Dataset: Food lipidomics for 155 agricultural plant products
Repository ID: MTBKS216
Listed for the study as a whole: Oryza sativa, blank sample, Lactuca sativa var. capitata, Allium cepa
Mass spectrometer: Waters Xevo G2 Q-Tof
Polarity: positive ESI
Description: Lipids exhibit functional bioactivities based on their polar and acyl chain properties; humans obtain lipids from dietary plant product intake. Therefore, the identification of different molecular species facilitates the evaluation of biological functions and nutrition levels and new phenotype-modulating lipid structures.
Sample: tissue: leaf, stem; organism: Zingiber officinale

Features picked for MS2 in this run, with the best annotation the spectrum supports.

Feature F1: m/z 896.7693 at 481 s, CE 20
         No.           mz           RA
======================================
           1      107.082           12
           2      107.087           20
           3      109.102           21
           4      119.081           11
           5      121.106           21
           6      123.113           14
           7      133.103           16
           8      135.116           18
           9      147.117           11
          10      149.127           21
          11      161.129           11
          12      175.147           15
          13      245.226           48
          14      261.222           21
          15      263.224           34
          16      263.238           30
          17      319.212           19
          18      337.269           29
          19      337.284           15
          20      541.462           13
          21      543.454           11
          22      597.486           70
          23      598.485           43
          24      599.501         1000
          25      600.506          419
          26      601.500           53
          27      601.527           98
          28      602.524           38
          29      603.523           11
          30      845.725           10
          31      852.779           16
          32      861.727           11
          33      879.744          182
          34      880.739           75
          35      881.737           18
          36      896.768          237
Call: Lipid: TG 54:6 (C57H98O6, [M+NH4]+). Sum composition; the individual chains are not resolved.
Peak assignments: 245.226 C18H29+; 597.486 C39H65O4+; 598.485 C38H64NO4+; 599.501 C39H67O4+; 879.744 C57H99O6+ (loss of NH3); 880.739 C56H98NO6+ (loss of CH4); 896.768 precursor

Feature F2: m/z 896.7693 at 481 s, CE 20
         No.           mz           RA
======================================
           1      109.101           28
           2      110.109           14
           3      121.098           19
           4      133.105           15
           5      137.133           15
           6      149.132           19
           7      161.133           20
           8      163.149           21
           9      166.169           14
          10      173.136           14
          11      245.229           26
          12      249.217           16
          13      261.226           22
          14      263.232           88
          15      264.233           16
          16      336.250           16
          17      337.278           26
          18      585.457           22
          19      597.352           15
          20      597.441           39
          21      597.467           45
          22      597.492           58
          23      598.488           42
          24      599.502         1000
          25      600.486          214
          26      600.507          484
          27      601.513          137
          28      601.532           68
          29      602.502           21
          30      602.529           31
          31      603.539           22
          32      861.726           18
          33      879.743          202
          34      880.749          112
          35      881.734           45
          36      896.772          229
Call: Level 3: TG 54:6 | C57H98O6 | [M+NH4]+.
Peak assignments: 599.502 C39H67O4+; 879.743 C57H99O6+ (loss of NH3); 880.749 C57H100O6+•; 896.772 precursor

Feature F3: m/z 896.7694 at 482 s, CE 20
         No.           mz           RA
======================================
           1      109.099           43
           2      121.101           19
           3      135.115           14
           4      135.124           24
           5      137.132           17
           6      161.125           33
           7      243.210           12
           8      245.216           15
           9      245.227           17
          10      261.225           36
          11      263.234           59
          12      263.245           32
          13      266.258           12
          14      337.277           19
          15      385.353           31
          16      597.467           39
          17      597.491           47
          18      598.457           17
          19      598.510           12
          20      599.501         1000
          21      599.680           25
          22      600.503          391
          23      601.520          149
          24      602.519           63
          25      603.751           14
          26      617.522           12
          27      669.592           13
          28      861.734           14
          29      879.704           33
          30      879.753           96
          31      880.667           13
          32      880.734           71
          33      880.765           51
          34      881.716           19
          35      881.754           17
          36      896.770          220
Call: triacylglycerol; TG 54:6; C57H98O6; [M+NH4]+.
Peak assignments: 597.491 C39H65O4+; 599.501 C39H67O4+; 601.520 C39H69O4+; 880.734 C56H98NO6+ (loss of CH4); 896.770 precursor

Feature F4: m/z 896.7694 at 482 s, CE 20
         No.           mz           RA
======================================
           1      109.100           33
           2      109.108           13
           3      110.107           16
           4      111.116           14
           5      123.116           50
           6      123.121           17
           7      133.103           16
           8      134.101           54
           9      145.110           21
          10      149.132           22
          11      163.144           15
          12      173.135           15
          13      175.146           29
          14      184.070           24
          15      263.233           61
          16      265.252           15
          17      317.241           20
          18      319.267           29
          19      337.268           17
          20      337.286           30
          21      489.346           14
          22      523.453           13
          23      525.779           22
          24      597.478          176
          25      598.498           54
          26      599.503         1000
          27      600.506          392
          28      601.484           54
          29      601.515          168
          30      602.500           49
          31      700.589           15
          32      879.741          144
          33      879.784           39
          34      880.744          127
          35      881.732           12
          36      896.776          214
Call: [M+NH4]+ of TG 54:6, C57H98O6 (rule-based lipid annotation).
Peak assignments: 597.478 C38H63NO4+•; 599.503 C39H67O4+; 601.484 C38H65O5+; 879.741 C57H99O6+ (loss of NH3); 880.744 C56H98NO6+ (loss of CH4); 896.776 precursor

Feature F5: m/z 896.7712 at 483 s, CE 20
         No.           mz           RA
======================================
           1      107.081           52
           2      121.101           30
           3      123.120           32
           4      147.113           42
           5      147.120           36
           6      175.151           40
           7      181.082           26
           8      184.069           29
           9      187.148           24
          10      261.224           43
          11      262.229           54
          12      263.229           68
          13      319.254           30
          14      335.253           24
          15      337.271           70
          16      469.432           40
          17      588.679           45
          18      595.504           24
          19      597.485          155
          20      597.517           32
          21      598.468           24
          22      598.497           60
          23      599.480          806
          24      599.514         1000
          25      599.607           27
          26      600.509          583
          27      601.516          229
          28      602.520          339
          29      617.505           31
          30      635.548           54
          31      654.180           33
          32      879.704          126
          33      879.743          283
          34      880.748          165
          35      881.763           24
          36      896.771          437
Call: Ion formula C57H102NO6+; adduct and structure open. Class: Glycerolipids.
Peak assignments: 597.485 C39H65O4+; 600.509 C39H68O4+•; 879.743 C57H99O6+ (loss of NH3); 880.748 C57H100O6+•; 896.771 precursor

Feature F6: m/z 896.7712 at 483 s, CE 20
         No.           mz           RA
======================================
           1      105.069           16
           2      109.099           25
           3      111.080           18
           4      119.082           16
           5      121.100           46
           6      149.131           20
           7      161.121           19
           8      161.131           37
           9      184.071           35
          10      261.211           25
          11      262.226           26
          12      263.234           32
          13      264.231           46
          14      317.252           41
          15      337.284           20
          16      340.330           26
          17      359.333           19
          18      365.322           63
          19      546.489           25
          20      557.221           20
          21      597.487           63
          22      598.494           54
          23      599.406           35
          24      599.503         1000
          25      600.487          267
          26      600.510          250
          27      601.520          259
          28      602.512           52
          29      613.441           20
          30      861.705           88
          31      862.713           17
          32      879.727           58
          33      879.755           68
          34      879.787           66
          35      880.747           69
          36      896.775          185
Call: triacylglycerol; TG 54:6; C57H98O6; [M+NH4]+. Sum composition; the individual chains are not resolved.
Peak assignments: 264.231 C17H30NO+; 365.322 C27H41+; 597.487 C39H65O4+; 599.503 C39H67O4+; 600.510 C39H68O4+•; 601.520 C39H69O4+; 896.775 precursor

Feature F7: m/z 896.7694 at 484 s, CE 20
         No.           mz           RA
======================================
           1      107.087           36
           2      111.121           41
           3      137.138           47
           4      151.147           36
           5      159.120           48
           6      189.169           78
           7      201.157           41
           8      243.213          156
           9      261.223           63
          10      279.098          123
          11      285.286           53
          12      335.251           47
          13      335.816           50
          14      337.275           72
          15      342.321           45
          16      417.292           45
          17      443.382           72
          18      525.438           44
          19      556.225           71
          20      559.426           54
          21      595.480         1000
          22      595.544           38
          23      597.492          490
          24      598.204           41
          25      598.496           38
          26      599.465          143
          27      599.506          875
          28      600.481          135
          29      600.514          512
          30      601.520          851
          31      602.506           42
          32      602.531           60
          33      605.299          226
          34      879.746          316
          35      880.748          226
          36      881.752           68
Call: Ion formula C57H102NO6+; adduct and structure open. Class: Glycerolipids.
Peak assignments: 337.275 C21H37O3+; 595.480 C35H65NO6+•; 599.465 C38H63O5+; 599.506 C39H67O4+; 600.514 C39H68O4+•; 601.520 C39H69O4+; 879.746 C57H99O6+ (loss of NH3); 880.748 C57H100O6+•

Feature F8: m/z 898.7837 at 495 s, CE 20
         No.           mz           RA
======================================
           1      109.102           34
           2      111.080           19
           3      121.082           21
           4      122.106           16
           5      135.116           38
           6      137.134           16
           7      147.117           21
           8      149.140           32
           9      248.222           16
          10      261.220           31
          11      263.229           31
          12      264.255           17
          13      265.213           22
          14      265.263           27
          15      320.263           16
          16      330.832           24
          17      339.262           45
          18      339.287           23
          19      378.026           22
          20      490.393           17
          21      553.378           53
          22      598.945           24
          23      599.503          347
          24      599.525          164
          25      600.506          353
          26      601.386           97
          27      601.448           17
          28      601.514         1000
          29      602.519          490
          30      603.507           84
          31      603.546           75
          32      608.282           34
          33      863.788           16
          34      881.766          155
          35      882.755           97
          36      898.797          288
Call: triacylglycerol; TG 54:5; C57H100O6; [M+NH4]+.
Peak assignments: 599.503 C39H67O4+; 599.525 C36H71O6+; 882.755 C56H100NO6+ (loss of CH4); 898.797 precursor
